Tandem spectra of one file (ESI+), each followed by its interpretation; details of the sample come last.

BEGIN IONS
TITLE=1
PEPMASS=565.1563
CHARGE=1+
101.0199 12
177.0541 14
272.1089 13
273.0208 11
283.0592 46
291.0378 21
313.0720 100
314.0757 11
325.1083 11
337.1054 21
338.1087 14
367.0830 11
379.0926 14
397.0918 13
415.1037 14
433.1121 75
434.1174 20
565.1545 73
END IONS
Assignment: Likely formula C26H28O14 ([M+H]+, ion C26H29O14+). Confidence 0.99. Retention time: 1.8 min.

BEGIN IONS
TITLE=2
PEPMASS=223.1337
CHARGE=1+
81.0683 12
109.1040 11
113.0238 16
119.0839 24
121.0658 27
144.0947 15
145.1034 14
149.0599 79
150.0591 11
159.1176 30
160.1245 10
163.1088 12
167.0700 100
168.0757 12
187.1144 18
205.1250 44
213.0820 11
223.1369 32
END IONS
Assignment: The ion is C13H19O3+. Confidence 1.00. Retention time: 1.8 min.

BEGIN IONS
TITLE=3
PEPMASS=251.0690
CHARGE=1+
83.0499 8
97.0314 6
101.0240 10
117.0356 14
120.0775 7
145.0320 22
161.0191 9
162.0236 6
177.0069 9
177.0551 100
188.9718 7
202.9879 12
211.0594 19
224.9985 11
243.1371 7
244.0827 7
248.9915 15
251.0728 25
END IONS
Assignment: The ion is C14H12NaO3+. This ion alone may not settle the call. Confidence 0.92. Retention time: 1.6 min.

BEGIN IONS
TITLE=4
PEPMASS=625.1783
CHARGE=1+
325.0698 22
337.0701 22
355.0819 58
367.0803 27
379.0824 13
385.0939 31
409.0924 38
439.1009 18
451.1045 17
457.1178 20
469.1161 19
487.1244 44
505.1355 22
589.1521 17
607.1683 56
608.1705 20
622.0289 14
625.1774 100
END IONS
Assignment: Peaks explained: 607.1683 C28H31O15+, 367.0803 C20H15O7+, 355.0819 C19H15O7+, 337.0701 C19H13O6+. The ion is C28H33O16+. Confidence 1.00. Retention time: 2.0 min.

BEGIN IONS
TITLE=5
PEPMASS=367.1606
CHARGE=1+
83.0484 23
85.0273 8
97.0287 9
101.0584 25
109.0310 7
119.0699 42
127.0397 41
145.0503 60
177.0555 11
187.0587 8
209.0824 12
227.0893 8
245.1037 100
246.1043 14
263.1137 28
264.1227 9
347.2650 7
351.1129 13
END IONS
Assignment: Peaks explained: 245.1037 C11H17O6+, 145.0503 C6H9O4+, 127.0397 C6H7O3+, 119.0699 C5H11O3+. Likely formula C15H26O10 ([M+H]+, ion C15H27O10+). Class: Saccharolipids. Confidence 0.94. Retention time: 1.7 min.

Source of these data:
Organism: Citrus sinensis
Mass spectrometer: maXis 4G
Preparation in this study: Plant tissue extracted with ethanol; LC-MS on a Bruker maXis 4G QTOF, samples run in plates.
Sample: genotype: rootstock: Swingle; hlb disease rating: 3; material: Leaf; strain: Hamlin
Project: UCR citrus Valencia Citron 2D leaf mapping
